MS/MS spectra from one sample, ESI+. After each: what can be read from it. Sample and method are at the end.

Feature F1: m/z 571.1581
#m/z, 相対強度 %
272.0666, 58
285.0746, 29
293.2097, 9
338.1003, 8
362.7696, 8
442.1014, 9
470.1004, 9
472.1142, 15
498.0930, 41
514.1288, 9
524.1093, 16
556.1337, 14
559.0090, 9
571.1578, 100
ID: Ion C32H27O10+, likely [M+H]+ of C32H26O10; structure open. Eluted at 9.7 min.
Fragment ions: 272.0666 C15H12O5+•; 285.0746 C16H13O5+; 338.1003 C16H18O8+•; 470.1004 C27H18O8+•; 472.1142 C27H20O8+•; 498.0930 C28H18O9+•; 524.1093 C30H20O9+•; 556.1337 C31H24O10+•; 571.1578 precursor
Structure candidates for C32H26O10 [M+H]+, most likely first: 0.10 Aurasperone A, COc1cc(OC)c2c(O)c3c(=O)cc(C)oc3c(-c3c(OC)cc4cc5oc(C)cc(=O)c5c(O)c4c3OC)c2c1; 0.04 Rubasperone C, COc1cc(OC)c2c(c1)c(-c1c(OC)cc(OC)c3c(O)c4c(=O)cc(C)oc4cc13)c(O)c1c(=O)cc(C)oc12; 0.04 Nigerone, COc1cc(OC)c2c(O)c3c(=O)cc(C)oc3c(-c3c4cc(OC)cc(OC)c4c(O)c4c(=O)cc(C)oc34)c2c1; 0.03 COc1cc(OC)c2c(O)c3c(=O)cc(C)oc3cc2c1-c1c(OC)cc(OC)c2c(O)c3c(=O)cc(C)oc3cc12; 0.79 not listed

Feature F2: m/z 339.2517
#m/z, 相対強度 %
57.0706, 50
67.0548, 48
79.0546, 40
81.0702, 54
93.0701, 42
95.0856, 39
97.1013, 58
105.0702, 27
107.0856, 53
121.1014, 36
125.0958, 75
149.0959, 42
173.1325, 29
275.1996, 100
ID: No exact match. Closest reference: FA 18:2;O3 ([M+H-H2O]+ 311.2217), shifted by +28.0313 (+C2H4). That gives C20H35O4+. The formula is firmer than the structure. Eluted at 9.8 min.
Fragment ions: 67.0548 C5H7+; 79.0546 C6H7+; 81.0702 C6H9+; 93.0701 C7H9+; 95.0856 C7H11+; 97.1013 C7H13+; 105.0702 C8H9+; 107.0856 C8H11+; 121.1014 C9H13+; 125.0958 C8H13O+; 149.0959 C10H13O+; 173.1325 C13H17+; 275.1996 C18H27O2+ loss of C2H8O2

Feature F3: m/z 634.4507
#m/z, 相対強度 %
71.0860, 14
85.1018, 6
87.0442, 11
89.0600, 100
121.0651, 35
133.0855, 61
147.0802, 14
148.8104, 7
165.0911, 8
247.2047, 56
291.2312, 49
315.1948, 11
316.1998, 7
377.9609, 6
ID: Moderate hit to Nonoxynol-9, CCCCCCCCCc1ccc(OCCOCCOCCOCCOCCOCCOCCOCCOCCO)cc1; C33H60O10 as [M+NH4]+. The formula is firmer than the structure. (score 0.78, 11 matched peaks). Eluted at 9.8 min.
Fragment ions: 71.0860 C5H11+; 85.1018 C6H13+; 87.0442 C4H7O2+; 89.0600 C4H9O2+; 121.0651 C8H9O+; 133.0855 C6H13O3+; 147.0802 C10H11O+; 165.0911 C10H13O2+; 247.2047 C17H27O+; 291.2312 C19H31O2+

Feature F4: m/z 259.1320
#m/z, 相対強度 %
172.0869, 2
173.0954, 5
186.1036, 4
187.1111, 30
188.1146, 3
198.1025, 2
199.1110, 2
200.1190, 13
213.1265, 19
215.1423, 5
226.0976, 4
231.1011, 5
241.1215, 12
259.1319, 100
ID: Ion formula C16H19O3+; adduct and structure open. Eluted at 9.8 min.
Fragment ions: 173.0954 C12H13O+ loss of C4H6O2; 186.1036 C13H14O+•; 187.1111 C13H15O+ loss of C3H4O2; 199.1110 C14H15O+ loss of C2H4O2; 200.1190 C14H16O+•; 213.1265 C15H17O+ loss of CH2O2; 215.1423 C15H19O+ loss of CO2; 231.1011 C14H15O3+ loss of C2H4; 241.1215 C16H17O2+ loss of H2O; 259.1319 precursor

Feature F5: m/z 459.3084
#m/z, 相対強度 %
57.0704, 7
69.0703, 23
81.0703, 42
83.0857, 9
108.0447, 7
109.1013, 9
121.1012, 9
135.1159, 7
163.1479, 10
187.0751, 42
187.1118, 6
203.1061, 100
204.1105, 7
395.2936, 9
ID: Ion formula C28H43O5+; adduct and structure open. Eluted at 9.8 min.
Fragment ions: 57.0704 C4H9+; 69.0703 C5H9+; 81.0703 C6H9+; 83.0857 C6H11+; 109.1013 C8H13+; 121.1012 C9H13+; 135.1159 C10H15+; 163.1479 C12H19+; 187.0751 C12H11O2+; 187.1118 C13H15O+; 203.1061 C13H15O2+; 395.2936 C27H39O2+ loss of CH2O2 + H2O

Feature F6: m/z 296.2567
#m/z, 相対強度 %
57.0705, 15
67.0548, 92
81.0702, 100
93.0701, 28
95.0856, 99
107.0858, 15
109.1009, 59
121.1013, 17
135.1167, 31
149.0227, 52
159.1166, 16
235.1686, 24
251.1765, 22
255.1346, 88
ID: Ion formula C18H34NO2+; adduct and structure open. Eluted at 9.9 min.
Fragment ions: 57.0705 C4H9+; 67.0548 C5H7+; 81.0702 C6H9+; 93.0701 C7H9+; 95.0856 C7H11+; 107.0858 C8H11+; 109.1009 C8H13+; 121.1013 C9H13+; 135.1167 C10H15+; 159.1166 C12H15+

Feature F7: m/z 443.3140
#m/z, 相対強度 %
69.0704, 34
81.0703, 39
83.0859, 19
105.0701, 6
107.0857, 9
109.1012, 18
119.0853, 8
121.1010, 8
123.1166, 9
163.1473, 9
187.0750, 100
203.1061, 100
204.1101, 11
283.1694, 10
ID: Ion formula C28H43O4+; adduct and structure open. Eluted at 9.9 min.
Fragment ions: 69.0704 C5H9+; 81.0703 C6H9+; 83.0859 C6H11+; 105.0701 C8H9+; 107.0857 C8H11+; 109.1012 C8H13+; 119.0853 C9H11+; 121.1010 C9H13+; 123.1166 C9H15+; 163.1473 C12H19+; 187.0750 C12H11O2+; 203.1061 C13H15O2+; 283.1694 C19H23O2+

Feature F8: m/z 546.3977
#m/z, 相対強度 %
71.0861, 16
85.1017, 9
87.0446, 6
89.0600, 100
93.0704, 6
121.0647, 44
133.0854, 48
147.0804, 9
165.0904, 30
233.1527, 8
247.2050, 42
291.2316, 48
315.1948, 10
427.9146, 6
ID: Ion C29H56NO8+, likely [M+NH4]+ of C29H52O8; structure open. Eluted at 9.9 min.
Fragment ions: 71.0861 C5H11+; 85.1017 C6H13+; 87.0446 C4H7O2+; 93.0704 C7H9+; 121.0647 C8H9O+; 147.0804 C10H11O+; 165.0904 C10H13O2+; 233.1527 C15H21O2+; 247.2050 C17H27O+; 291.2316 C19H31O2+
Structure candidates for C29H52O8 [M+NH4]+, most likely first: 0.49 CCCCCCCCCc1ccc(OCCOCCOCCOCCOCCOCCOCCO)cc1; 0.06 CCCCCCC(C)(C)c1ccc(OCCOCCOCCOCCOCCOCCOCCO)cc1; 0.05 CCC(C)CCC(CC)c1ccc(OCCOCCOCCOCCOCCOCCOCCO)cc1; 0.03 CC(C)CCCCCCc1ccc(OCCOCCOCCOCCOCCOCCOCCO)cc1; 0.37 not listed

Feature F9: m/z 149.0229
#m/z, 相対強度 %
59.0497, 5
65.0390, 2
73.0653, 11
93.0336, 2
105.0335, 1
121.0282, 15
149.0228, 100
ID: Ion formula C8H5O3+; adduct and structure open. Possibly formed in the source. Eluted at 9.9 min.
Fragment ions: 65.0390 C5H5+ loss of C3O3; 93.0336 C6H5O+ loss of C2O2; 105.0335 C7H5O+ loss of CO2; 121.0282 C7H5O2+ loss of CO; 149.0228 precursor

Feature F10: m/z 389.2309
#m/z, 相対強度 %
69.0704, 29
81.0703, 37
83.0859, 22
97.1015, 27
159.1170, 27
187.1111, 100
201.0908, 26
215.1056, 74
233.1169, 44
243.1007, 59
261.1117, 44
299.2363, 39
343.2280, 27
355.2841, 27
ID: Ion formula C23H33O5+; adduct and structure open. Eluted at 9.9 min.
Fragment ions: 69.0704 C5H9+; 81.0703 C6H9+; 83.0859 C6H11+; 97.1015 C7H13+; 159.1170 C12H15+; 187.1111 C13H15O+; 201.0908 C13H13O2+; 215.1056 C14H15O2+; 233.1169 C14H17O3+; 243.1007 C15H15O3+; 261.1117 C15H17O4+; 299.2363 C21H31O+ loss of C2H2O4

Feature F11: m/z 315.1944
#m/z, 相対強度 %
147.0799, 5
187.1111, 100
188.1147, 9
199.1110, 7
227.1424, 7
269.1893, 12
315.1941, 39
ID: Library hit: 1,4a-dimethyl-9-oxo-7-propan-2-yl-3,4,10,10a-tetrahydro-2H-phenanthrene-1-carboxylic acid; C20H26O3; [M+H]+; CC12CCCC(C)(C(=O)O)C1CC(=O)c1cc(C(C)C)ccc12. Eluted at 9.9 min.
Fragment ions: 147.0799 C10H11O+; 187.1111 C13H15O+; 199.1110 C14H15O+; 227.1424 C16H19O+ loss of C4H8O2; 269.1893 C19H25O+ loss of CH2O2; 315.1941 precursor

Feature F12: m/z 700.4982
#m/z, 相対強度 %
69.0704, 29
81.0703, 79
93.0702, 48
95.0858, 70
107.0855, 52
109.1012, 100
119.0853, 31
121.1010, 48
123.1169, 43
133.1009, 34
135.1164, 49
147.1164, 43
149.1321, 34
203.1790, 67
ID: Ion C38H70NO10+, likely [M+NH4]+ of C38H66O10; structure open. Eluted at 10.0 min.
Fragment ions: 69.0704 C5H9+; 81.0703 C6H9+; 93.0702 C7H9+; 95.0858 C7H11+; 107.0855 C8H11+; 109.1012 C8H13+; 119.0853 C9H11+; 121.1010 C9H13+; 123.1169 C9H15+; 133.1009 C10H13+; 135.1164 C10H15+; 147.1164 C11H15+; 149.1321 C11H17+; 203.1790 C15H23+

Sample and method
Organisms in the study include: Bacteria, Fungi
Instrument: Q Exactive Plus
Preparation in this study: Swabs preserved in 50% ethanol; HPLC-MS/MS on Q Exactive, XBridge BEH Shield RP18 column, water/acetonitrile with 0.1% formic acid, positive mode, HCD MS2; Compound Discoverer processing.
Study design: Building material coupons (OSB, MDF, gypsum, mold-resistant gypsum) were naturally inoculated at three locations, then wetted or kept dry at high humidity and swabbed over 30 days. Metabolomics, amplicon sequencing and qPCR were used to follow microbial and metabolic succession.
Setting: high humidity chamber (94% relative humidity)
Material: building material coupon swab
Project: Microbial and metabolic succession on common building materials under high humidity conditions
